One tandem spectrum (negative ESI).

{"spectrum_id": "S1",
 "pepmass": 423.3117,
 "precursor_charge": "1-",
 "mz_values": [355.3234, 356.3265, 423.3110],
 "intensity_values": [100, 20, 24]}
Precursor ion composition C25H43O5-; no structure assigned. Observed at 1228 s. Collision energy 30.

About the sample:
Organism listed for the study: Reticulitermes speratus
Mass spectrometer: Q Exactive
This injection: isolate: QF_MT548; tissue: Queen food; organism: Reticulitermes speratus
Accession: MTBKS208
